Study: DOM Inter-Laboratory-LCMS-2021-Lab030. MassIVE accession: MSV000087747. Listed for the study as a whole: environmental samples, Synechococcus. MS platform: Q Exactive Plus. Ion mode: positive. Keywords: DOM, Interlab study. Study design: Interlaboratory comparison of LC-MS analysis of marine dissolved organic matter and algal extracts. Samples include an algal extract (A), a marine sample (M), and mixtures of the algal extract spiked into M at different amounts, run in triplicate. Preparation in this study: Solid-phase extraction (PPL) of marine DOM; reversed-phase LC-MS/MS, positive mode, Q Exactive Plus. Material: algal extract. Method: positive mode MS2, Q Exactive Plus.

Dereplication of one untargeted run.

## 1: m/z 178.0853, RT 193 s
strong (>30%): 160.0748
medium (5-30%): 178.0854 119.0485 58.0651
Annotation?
Composition C10H12NO2+; not identified further.
Possible structures for C10H11NO2 [M+H]+ (probability): 0.06 2-oxo-N-(p-tolyl)propanamide, CC(=O)C(=O)Nc1ccc(C)cc1; 0.05 5-Hydroxytryptophol, OCCc1c[nH]c2ccc(O)cc12; 0.89 not listed
Assigned peaks: 58.0651 C3H8N+; 119.0485 C8H7O+ loss of C2H5NO; 160.0748 C10H10NO+ loss of H2O; 178.0854 precursor

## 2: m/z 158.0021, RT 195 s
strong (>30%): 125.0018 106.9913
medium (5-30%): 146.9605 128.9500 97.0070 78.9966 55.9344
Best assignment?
Unassigned.

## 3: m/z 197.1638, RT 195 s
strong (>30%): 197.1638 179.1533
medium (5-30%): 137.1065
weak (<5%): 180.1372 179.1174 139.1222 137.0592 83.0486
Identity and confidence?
Composition C11H21N2O+; not identified further.
Assigned peaks: 83.0486 C5H7O+; 137.1065 C8H13N2+ loss of C3H8O; 139.1222 C8H15N2+ loss of C3H6O; 179.1533 C11H19N2+ loss of H2O; 180.1372 C11H18NO+ loss of NH3; 197.1638 precursor

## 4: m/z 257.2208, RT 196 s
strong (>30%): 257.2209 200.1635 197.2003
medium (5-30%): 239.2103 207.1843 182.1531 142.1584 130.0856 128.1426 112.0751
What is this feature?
Ion formula probably C14H29N2O2+.
Assigned peaks: 112.0751 C6H10NO+; 128.1426 C8H18N+; 130.0856 C6H12NO2+; 142.1584 C9H20N+; 182.1531 C11H20NO+ loss of C3H9NO; 197.2003 C12H25N2+ loss of C2H4O2; 200.1635 C11H22NO2+ loss of C3H7N; 207.1843 C13H23N2+ loss of CH6O2; 239.2103 C14H27N2O+ loss of H2O; 257.2209 precursor

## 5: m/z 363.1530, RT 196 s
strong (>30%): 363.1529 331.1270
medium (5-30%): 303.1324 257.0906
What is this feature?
Ion C18H23N2O6+, likely [M+H]+ of C18H22N2O6; structure open.
Assigned peaks: 257.0906 C14H13N2O3+; 303.1324 C16H19N2O4+ loss of C2H4O2; 331.1270 C17H19N2O5+ loss of CH4O; 363.1529 precursor

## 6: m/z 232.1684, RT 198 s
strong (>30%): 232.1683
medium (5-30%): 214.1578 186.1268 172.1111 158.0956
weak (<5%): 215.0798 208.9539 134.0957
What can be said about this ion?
Ion C15H22NO+, likely [M+H]+ of C15H21NO; structure open.
Assigned peaks: 134.0957 C9H12N+ loss of C6H10O; 158.0956 C11H12N+ loss of C4H10O; 172.1111 C12H14N+ loss of C3H8O; 186.1268 C13H16N+ loss of C2H6O; 214.1578 C15H20N+ loss of H2O; 232.1683 precursor

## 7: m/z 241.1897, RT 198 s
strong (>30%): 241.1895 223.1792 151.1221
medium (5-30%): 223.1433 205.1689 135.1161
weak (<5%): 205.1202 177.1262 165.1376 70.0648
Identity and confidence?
Ion formula probably C13H25N2O2+.
Assigned peaks: 70.0648 C4H8N+; 135.1161 C10H15+; 151.1221 C9H15N2+ loss of C4H10O2; 165.1376 C10H17N2+ loss of C3H8O2; 177.1262 C12H17O+ loss of CH8N2O; 205.1689 C13H21N2+ loss of 2 H2O; 223.1792 C13H23N2O+ loss of H2O; 241.1895 precursor

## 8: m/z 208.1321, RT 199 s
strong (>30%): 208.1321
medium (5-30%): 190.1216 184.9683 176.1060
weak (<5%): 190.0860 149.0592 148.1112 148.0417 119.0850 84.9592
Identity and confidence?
Composition C12H18NO2+; not identified further.
Assigned peaks: 119.0850 C9H11+ loss of C3H7NO2; 148.1112 C10H14N+ loss of C2H4O2; 149.0592 C9H9O2+ loss of C3H9N; 176.1060 C11H14NO+ loss of CH4O; 190.1216 C12H16NO+ loss of H2O; 208.1321 precursor

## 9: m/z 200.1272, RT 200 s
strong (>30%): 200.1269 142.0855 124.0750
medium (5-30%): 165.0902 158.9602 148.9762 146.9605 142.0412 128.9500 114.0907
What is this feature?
Composition C10H18NO3+; not identified further.
Assigned peaks: 114.0907 C6H12NO+ loss of C4H6O2; 124.0750 C7H10NO+ loss of C3H8O2; 142.0855 C7H12NO2+ loss of C3H6O; 165.0902 C10H13O2+ loss of H2O + NH3; 200.1269 precursor

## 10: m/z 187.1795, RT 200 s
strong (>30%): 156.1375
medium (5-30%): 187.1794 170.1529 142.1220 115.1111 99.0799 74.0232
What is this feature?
Ion C10H23N2O+, likely [M+H]+ of C10H22N2O; structure open.
Assigned peaks: 99.0799 C6H11O+ loss of C4H12N2; 115.1111 C7H15O+ loss of C3H8N2; 142.1220 C8H16NO+ loss of C2H7N; 156.1375 C9H18NO+ loss of CH5N; 170.1529 C10H20NO+ loss of NH3; 187.1794 precursor

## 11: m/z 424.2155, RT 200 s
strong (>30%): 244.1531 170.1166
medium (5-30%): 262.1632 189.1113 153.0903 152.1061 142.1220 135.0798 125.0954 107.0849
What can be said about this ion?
Composition C18H34NO10+; not identified further. Class: Fatty Acyls.
Assigned peaks: 107.0849 C8H11+; 125.0954 C8H13O+; 135.0798 C9H11O+; 142.1220 C8H16NO+; 152.1061 C9H14NO+; 153.0903 C9H13O2+; 170.1166 C9H16NO2+; 189.1113 C9H17O4+; 244.1531 C12H22NO4+; 262.1632 C12H24NO5+

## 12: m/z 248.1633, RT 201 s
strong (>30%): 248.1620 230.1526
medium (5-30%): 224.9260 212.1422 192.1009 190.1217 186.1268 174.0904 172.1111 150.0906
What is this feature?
Ion C15H22NO2+, likely [M+H]+ of C15H21NO2; structure open.
Possible structures for C15H21NO2 [M+H]+ (probability): 0.05 Cc1cccc(C(=O)C2CC(C)(C)OC2(C)C)n1; 0.05 Cc1ccnc(C(=O)C2CC(C)(C)OC2(C)C)c1; 0.90 not listed
Assigned peaks: 150.0906 C9H12NO+ loss of C6H10O; 172.1111 C12H14N+ loss of C3H8O2; 174.0904 C11H12NO+ loss of C4H10O; 186.1268 C13H16N+ loss of C2H6O2; 190.1217 C12H16NO+ loss of C3H6O; 192.1009 C11H14NO2+ loss of C4H8; 212.1422 C15H18N+ loss of 2 H2O; 230.1526 C15H20NO+ loss of H2O; 248.1620 precursor

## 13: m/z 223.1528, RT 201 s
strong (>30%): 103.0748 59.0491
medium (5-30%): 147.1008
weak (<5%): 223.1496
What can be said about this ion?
Composition C10H23O5+; not identified further. Class: Organooxygen compounds.
Assigned peaks: 59.0491 C3H7O+; 103.0748 C5H11O2+; 147.1008 C7H15O3+ loss of C3H8O2

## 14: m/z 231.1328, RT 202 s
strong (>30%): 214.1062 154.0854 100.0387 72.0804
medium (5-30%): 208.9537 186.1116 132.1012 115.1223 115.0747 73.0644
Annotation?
Ion C10H19N2O4+, likely [M+H]+ of C10H18N2O4; structure open.
Assigned peaks: 72.0804 C4H10N+; 73.0644 C4H9O+; 100.0387 C4H6NO2+; 115.0747 C6H11O2+; 115.1223 C6H15N2+; 132.1012 C6H14NO2+ loss of C4H5NO2; 154.0854 C8H12NO2+ loss of C2H7NO2; 186.1116 C9H16NO3+ loss of CH3NO; 214.1062 C10H16NO4+ loss of NH3

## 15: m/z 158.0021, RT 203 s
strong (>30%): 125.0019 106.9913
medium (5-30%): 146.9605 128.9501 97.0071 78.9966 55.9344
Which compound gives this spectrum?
Unassigned.

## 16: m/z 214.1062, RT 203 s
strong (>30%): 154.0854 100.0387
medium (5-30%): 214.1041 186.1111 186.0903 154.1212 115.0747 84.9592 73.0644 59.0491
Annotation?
Composition C10H16NO4+; not identified further. Class: Carboxylic acids and derivatives.
Assigned peaks: 59.0491 C3H7O+; 73.0644 C4H9O+; 100.0387 C4H6NO2+; 115.0747 C6H11O2+ loss of C4H5NO2; 154.0854 C8H12NO2+ loss of C2H4O2; 186.1111 C9H16NO3+ loss of CO; 214.1041 precursor

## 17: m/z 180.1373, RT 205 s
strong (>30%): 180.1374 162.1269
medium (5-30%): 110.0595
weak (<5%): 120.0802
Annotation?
Composition C11H18NO+; not identified further.
Assigned peaks: 110.0595 C6H8NO+ loss of C5H10; 120.0802 C8H10N+ loss of C3H8O; 162.1269 C11H16N+ loss of H2O; 180.1374 precursor

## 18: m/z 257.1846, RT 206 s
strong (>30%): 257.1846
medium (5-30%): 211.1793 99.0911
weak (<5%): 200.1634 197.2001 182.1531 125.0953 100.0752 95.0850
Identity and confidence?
Composition C13H25N2O3+; not identified further. Class: Carboxylic acids and derivatives.
Assigned peaks: 95.0850 C7H11+; 99.0911 C5H11N2+; 100.0752 C5H10NO+; 125.0953 C8H13O+; 182.1531 C11H20NO+ loss of C2H5NO2; 200.1634 C11H22NO2+ loss of C2H3NO; 211.1793 C12H23N2O+ loss of CH2O2; 257.1846 precursor

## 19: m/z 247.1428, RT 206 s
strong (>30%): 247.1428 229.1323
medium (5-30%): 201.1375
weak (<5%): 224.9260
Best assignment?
Composition C14H19N2O2+; not identified further.
Assigned peaks: 201.1375 C13H17N2+ loss of CH2O2; 229.1323 C14H17N2O+ loss of H2O; 247.1428 precursor

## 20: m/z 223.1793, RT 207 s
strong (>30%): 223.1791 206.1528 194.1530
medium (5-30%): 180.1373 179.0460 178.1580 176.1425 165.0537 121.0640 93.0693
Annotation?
Ion C13H23N2O+, likely [M+H]+ of C13H22N2O; structure open.
Assigned peaks: 93.0693 C7H9+; 121.0640 C8H9O+; 176.1425 C12H18N+ loss of CH5NO; 178.1580 C12H20N+ loss of CH3NO; 180.1373 C11H18NO+ loss of C2H5N; 194.1530 C12H20NO+ loss of CH3N; 206.1528 C13H20NO+ loss of NH3; 223.1791 precursor

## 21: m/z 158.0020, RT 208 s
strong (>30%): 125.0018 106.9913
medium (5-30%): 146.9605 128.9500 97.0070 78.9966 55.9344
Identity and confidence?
Not annotated.

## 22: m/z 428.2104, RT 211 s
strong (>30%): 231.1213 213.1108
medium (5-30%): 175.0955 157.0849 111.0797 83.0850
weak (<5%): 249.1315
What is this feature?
Ion C17H34NO11+, likely [M+NH4]+ of C17H30O11; structure open. Class: Saccharolipids.
Assigned peaks: 83.0850 C6H11+; 111.0797 C7H11O+; 157.0849 C8H13O3+; 175.0955 C8H15O4+; 213.1108 C11H17O4+; 231.1213 C11H19O5+; 249.1315 C11H21O6+

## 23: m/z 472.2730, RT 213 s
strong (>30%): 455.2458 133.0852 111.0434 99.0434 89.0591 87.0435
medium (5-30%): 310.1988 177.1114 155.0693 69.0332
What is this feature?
Ion C20H42NO11+, likely [M+NH4]+ of C20H38O11; structure open.
Possible structures for C20H38O11 [M+NH4]+ (probability): 0.12 OCCOCCOCCOCCOC1COC2C(OCCOCCOCCO)COC12 (in silico); 0.03 OCCOCCOCCOCCOC=COC=COCCOCCOCCOCCO (in silico); 0.85 not listed
Assigned peaks: 69.0332 C4H5O+; 87.0435 C4H7O2+; 89.0591 C4H9O2+; 99.0434 C5H7O2+; 111.0434 C6H7O2+; 133.0852 C6H13O3+; 155.0693 C8H11O3+; 177.1114 C8H17O4+; 310.1988 C17H28NO4+; 455.2458 C20H39O11+ loss of NH3

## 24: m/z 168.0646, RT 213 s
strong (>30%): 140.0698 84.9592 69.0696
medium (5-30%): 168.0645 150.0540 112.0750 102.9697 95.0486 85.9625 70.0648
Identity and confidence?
Composition C8H10NO3+; not identified further.
Assigned peaks: 69.0696 C5H9+ loss of C3HNO3; 70.0648 C4H8N+ loss of C4H2O3; 95.0486 C6H7O+ loss of C2H3NO2; 112.0750 C6H10NO+ loss of C2O2; 140.0698 C7H10NO2+ loss of CO; 150.0540 C8H8NO2+ loss of H2O; 168.0645 precursor

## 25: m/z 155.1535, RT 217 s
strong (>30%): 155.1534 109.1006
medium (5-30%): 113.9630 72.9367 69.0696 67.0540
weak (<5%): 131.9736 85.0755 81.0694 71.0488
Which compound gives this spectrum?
Composition C9H19N2+; not identified further.
Assigned peaks: 67.0540 C5H7+ loss of C4H12N2; 69.0696 C5H9+ loss of C4H10N2; 81.0694 C6H9+ loss of C3H10N2; 85.0755 C4H9N2+ loss of C5H10; 109.1006 C8H13+ loss of CH6N2; 155.1534 precursor

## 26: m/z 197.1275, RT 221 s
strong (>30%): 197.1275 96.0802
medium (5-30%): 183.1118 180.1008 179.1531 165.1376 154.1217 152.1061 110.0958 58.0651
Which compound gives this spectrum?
Composition C10H17N2O2+; not identified further.
Assigned peaks: 58.0651 C3H8N+; 96.0802 C6H10N+; 110.0958 C7H12N+ loss of C3H5NO2; 152.1061 C9H14NO+ loss of CH3NO; 154.1217 C9H16NO+ loss of HNCO; 180.1008 C10H14NO2+ loss of NH3; 183.1118 C9H15N2O2+ loss of CH2; 197.1275 precursor

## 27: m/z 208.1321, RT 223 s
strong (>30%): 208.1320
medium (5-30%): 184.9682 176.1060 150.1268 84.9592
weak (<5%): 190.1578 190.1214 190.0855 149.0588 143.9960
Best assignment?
Composition C12H18NO2+; not identified further.
Assigned peaks: 149.0588 C9H9O2+ loss of C3H9N; 150.1268 C10H16N+ loss of C2H2O2; 176.1060 C11H14NO+ loss of CH4O; 190.1214 C12H16NO+ loss of H2O; 208.1320 precursor

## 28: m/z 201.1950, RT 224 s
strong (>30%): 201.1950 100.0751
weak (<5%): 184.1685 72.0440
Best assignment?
Ion C11H25N2O+, likely [M+H]+ of C11H24N2O; structure open.
Possible structures for C11H24N2O [M+H]+ (probability): 0.12 CCCCCCNCCCNC(C)=O (in silico); 0.05 CCC(C)C(C)NCCCNC(C)=O (in silico); 0.83 not listed
Assigned peaks: 72.0440 C3H6NO+; 100.0751 C5H10NO+; 184.1685 C11H22NO+ loss of NH3; 201.1950 precursor

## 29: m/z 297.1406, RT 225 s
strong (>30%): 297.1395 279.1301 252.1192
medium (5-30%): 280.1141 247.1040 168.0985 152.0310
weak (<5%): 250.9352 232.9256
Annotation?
Ion C12H22N2NaO5+, likely [M+Na]+ of C12H22N2O5; structure open. Class: Carboxylic acids and derivatives.
Possible structures for C12H22N2O5 [M+Na]+ (probability): 0.17 7-[[(4S)-4-amino-4-carboxybutanoyl]amino]heptanoic acid, NC(CCC(=O)NCCCCCCC(=O)O)C(=O)O; 0.04 COC(=O)CCCCCNC(=O)CCC(N)C(=O)O (in silico); 0.79 not listed
Assigned peaks: 152.0310 C5H7NNaO3+; 168.0985 C7H15NNaO2+; 252.1192 C11H19NNaO4+ loss of CH3NO; 279.1301 C12H20N2NaO4+ loss of H2O; 280.1141 C12H19NNaO5+ loss of NH3; 297.1395 precursor

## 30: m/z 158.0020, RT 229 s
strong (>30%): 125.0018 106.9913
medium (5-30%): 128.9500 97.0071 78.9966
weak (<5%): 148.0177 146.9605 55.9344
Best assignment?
Not annotated.

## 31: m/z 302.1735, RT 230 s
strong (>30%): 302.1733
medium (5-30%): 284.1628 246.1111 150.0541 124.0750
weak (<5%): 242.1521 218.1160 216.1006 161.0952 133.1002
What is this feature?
Ion C18H24NO3+, likely [M+H]+ of C18H23NO3; structure open.
Assigned peaks: 124.0750 C7H10NO+; 133.1002 C10H13+; 150.0541 C8H8NO2+; 161.0952 C11H13O+; 216.1006 C13H14NO2+ loss of C5H10O; 218.1160 C13H16NO2+ loss of C5H8O; 242.1521 C16H20NO+ loss of C2H4O2; 246.1111 C14H16NO3+ loss of C4H8; 284.1628 C18H22NO2+ loss of H2O; 302.1733 precursor

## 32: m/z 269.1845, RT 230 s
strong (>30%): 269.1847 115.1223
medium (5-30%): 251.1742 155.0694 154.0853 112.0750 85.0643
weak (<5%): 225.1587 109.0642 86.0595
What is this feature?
Ion formula probably C14H25N2O3+. This ion alone may not settle the call.
Assigned peaks: 85.0643 C5H9O+; 86.0595 C4H8NO+; 109.0642 C7H9O+; 112.0750 C6H10NO+; 115.1223 C6H15N2+; 154.0853 C8H12NO2+; 155.0694 C8H11O3+; 225.1587 C12H21N2O2+ loss of C2H4O; 251.1742 C14H23N2O2+ loss of H2O; 269.1847 precursor

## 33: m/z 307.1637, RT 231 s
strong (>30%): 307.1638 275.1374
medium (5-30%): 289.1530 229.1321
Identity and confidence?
Ion C16H23N2O4+, likely [M+H]+ of C16H22N2O4; structure open.
Assigned peaks: 229.1321 C14H17N2O+ loss of C2H6O3; 275.1374 C15H19N2O3+ loss of CH4O; 289.1530 C16H21N2O3+ loss of H2O; 307.1638 precursor

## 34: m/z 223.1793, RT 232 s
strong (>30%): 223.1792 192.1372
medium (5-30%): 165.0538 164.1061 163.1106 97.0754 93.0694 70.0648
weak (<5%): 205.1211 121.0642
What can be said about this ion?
Ion C13H23N2O+, likely [M+H]+ of C13H22N2O; structure open.
Assigned peaks: 70.0648 C4H8N+; 93.0694 C7H9+; 97.0754 C5H9N2+; 121.0642 C8H9O+; 163.1106 C11H15O+ loss of C2H8N2; 164.1061 C10H14NO+ loss of C3H9N; 192.1372 C12H18NO+ loss of CH5N; 223.1792 precursor

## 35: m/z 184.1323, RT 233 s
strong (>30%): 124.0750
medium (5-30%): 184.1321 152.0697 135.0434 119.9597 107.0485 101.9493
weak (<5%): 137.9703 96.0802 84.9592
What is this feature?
Composition C10H18NO2+; not identified further.
Assigned peaks: 96.0802 C6H10N+ loss of C4H8O2; 107.0485 C7H7O+ loss of C3H11NO; 124.0750 C7H10NO+ loss of C3H8O; 184.1321 precursor

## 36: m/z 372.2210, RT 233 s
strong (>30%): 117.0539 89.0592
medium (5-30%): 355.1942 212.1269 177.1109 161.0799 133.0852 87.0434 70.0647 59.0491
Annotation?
Composition C15H34NO9+; not identified further. Class: Carboxylic acids and derivatives.
Assigned peaks: 59.0491 C3H7O+; 87.0434 C4H7O2+; 89.0592 C4H9O2+; 117.0539 C5H9O3+; 133.0852 C6H13O3+; 161.0799 C7H13O4+; 177.1109 C8H17O4+; 355.1942 C15H31O9+ loss of NH3

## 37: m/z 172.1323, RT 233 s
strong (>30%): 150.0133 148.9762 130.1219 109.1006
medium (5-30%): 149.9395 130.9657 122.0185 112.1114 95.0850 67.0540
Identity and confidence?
Composition C9H18NO2+; not identified further.
Assigned peaks: 67.0540 C5H7+; 95.0850 C7H11+ loss of C2H7NO2; 109.1006 C8H13+ loss of CH5NO2; 112.1114 C7H14N+ loss of C2H4O2; 130.1219 C7H16NO+ loss of C2H2O

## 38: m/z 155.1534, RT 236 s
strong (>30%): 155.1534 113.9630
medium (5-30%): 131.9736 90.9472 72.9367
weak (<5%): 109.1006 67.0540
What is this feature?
Unknown.
